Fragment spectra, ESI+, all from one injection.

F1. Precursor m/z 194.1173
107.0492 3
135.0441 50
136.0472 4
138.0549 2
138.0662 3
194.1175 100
Composition C11H16NO2+; not identified further. RT 103 s.
Peak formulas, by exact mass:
107.0492: C7H7O+
135.0441: C8H7O2+
194.1175: precursor

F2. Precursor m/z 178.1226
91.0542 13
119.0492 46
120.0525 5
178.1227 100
Composition C11H16NO+; not identified further. RT 104 s.
Peak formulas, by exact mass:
91.0542: C7H7+
119.0492: C8H7O+
178.1227: precursor
Structure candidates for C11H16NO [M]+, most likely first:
15% trimethyl(phenacyl)azanium, C[N+](C)(C)CC(=O)c1ccccc1
5% (2-formylphenyl)methyl-trimethylazanium, C[N+](C)(C)Cc1ccccc1C=O
80% none of these

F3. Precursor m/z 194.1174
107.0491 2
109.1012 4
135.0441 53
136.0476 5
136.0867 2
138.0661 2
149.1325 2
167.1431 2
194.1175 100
Composition C11H16NO2+; not identified further. RT 108 s.
Peak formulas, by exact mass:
107.0491: C7H7O+
109.1012: C8H13+
135.0441: C8H7O2+
194.1175: precursor

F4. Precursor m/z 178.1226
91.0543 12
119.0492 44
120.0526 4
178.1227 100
Composition C11H16NO+; not identified further. RT 109 s.
Peak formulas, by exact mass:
91.0543: C7H7+
119.0492: C8H7O+
178.1227: precursor

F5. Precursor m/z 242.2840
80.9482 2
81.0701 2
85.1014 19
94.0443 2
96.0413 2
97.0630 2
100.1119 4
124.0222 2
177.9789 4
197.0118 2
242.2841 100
Composition C16H36N+; not identified further. RT 110 s.
Peak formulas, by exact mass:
85.1014: C6H13+
100.1119: C6H14N+
242.2841: precursor

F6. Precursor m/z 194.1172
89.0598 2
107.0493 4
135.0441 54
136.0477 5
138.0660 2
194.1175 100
Composition C11H16NO2+; not identified further. RT 114 s.
Peak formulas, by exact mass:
107.0493: C7H7O+
135.0441: C8H7O2+
194.1175: precursor

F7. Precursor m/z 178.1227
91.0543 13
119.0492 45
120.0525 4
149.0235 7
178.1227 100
Composition C11H16NO+; not identified further. RT 115 s.
Peak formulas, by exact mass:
91.0543: C7H7+
119.0492: C8H7O+
178.1227: precursor
Structure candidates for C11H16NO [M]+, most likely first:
30% trimethyl(phenacyl)azanium, C[N+](C)(C)CC(=O)c1ccccc1
70% none of these

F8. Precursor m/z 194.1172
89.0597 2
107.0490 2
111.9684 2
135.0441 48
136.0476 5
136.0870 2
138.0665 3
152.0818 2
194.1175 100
Composition C11H16NO2+; not identified further. RT 119 s.
Peak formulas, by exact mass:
107.0490: C7H7O+
135.0441: C8H7O2+
194.1175: precursor

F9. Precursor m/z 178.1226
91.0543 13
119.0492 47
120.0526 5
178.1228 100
Composition C11H16NO+; not identified further. RT 120 s.
Peak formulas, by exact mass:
91.0543: C7H7+
119.0492: C8H7O+
178.1228: precursor

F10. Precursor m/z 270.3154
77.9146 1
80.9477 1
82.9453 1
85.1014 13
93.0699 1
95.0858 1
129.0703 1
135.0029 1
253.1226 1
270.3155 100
Composition C18H40N+; not identified further. RT 122 s.
Peak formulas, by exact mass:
85.1014: C6H13+
270.3155: precursor

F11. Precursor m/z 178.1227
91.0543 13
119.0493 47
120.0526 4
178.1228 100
Composition C11H16NO+; not identified further. RT 126 s.
Peak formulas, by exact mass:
91.0543: C7H7+
119.0493: C8H7O+
178.1228: precursor

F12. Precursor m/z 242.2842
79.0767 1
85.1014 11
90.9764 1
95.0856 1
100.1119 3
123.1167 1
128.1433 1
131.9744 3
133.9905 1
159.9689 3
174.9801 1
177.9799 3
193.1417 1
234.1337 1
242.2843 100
Composition C16H36N+; not identified further. RT 127 s.
Peak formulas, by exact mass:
85.1014: C6H13+
100.1119: C6H14N+
128.1433: C8H18N+
242.2843: precursor

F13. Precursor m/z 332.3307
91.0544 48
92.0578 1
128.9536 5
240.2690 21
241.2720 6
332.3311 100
Benzyl-dimethyl-tetradecylammonium, CCCCCCCCCCCCCC[N+](C)(C)Cc1ccccc1 or a close isomer (C23H42N, [M]+). RT 128 s.
Peak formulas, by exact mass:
91.0544: C7H7+
240.2690: C16H34N+
332.3311: precursor
Structure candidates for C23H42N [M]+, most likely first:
94% Benzyl-dimethyl-tetradecylammonium, CCCCCCCCCCCCCC[N+](C)(C)Cc1ccccc1
6% none of these

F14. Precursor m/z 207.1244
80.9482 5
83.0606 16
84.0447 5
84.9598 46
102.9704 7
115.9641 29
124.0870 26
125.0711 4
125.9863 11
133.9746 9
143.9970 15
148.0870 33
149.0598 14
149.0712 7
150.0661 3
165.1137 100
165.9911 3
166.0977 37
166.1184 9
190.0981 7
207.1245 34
Composition C10H15N4O+; not identified further. RT 129 s.
Peak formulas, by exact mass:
83.0606: C4H7N2+
84.0447: C4H6NO+
124.0870: C6H10N3+
125.0711: C6H9N2O+
148.0870: C8H10N3+
149.0712: C8H9N2O+
165.1137: C8H13N4+
166.0977: C8H12N3O+
190.0981: C10H12N3O+
207.1245: precursor

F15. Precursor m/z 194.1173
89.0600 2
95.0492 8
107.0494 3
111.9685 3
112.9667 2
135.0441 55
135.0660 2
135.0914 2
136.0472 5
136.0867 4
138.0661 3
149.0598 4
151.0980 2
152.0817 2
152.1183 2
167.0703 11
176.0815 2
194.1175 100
Composition C11H16NO2+; not identified further. RT 131 s.
Peak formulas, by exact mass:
95.0492: C6H7O+
107.0494: C7H7O+
135.0441: C8H7O2+
149.0598: C9H9O2+
194.1175: precursor

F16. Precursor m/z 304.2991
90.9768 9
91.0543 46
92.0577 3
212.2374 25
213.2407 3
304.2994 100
Benzododecinium, CCCCCCCCCCCC[N+](C)(C)Cc1ccccc1 or a close isomer (C21H38N, [M]+). RT 131 s.
Peak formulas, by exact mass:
91.0543: C7H7+
212.2374: C14H30N+
304.2994: precursor
Structure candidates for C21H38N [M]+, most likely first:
46% Benzododecinium, CCCCCCCCCCCC[N+](C)(C)Cc1ccccc1
54% none of these

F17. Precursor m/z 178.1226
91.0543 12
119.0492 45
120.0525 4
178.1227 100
Composition C11H16NO+; not identified further. RT 131 s.
Peak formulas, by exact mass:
91.0543: C7H7+
119.0492: C8H7O+
178.1227: precursor

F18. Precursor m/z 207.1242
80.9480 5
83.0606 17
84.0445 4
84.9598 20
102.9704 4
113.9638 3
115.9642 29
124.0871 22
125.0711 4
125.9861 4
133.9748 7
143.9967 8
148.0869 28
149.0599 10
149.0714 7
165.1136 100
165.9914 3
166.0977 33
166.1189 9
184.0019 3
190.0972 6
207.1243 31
Composition C10H15N4O+; not identified further. RT 134 s.
Peak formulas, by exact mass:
83.0606: C4H7N2+
84.0445: C4H6NO+
124.0871: C6H10N3+
148.0869: C8H10N3+
149.0714: C8H9N2O+
165.1136: C8H13N4+
166.0977: C8H12N3O+
190.0972: C10H12N3O+
207.1243: precursor

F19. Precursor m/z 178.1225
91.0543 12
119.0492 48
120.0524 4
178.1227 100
Composition C11H16NO+; not identified further. RT 137 s.
Peak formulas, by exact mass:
91.0543: C7H7+
119.0492: C8H7O+
178.1227: precursor

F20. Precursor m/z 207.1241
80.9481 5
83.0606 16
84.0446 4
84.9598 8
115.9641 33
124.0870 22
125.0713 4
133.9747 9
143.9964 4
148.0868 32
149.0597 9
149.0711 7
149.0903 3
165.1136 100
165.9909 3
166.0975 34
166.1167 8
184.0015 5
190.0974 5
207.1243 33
Composition C10H15N4O+; not identified further. RT 139 s.
Peak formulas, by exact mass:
83.0606: C4H7N2+
84.0446: C4H6NO+
124.0870: C6H10N3+
125.0713: C6H9N2O+
148.0868: C8H10N3+
149.0711: C8H9N2O+
165.1136: C8H13N4+
166.0975: C8H12N3O+
190.0974: C10H12N3O+
207.1243: precursor

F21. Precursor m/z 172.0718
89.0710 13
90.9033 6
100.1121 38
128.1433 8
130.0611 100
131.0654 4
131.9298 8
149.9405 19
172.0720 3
Likely formula C6H9N3O3 ([M+H]+, ion C6H10N3O3+). RT 140 s.
Peak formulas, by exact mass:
89.0710: C3H9N2O+
130.0611: C4H8N3O2+
172.0720: precursor

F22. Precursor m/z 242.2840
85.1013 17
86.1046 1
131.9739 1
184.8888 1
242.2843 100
Composition C16H36N+; not identified further. Likely class: Organonitrogen compounds. RT 143 s.
Peak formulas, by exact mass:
85.1013: C6H13+
242.2843: precursor

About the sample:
Mass spectrometer: Q Exactive
Sample: run type: blank
Dataset: ONR MouseStudy
Tags: Sleep Disruption
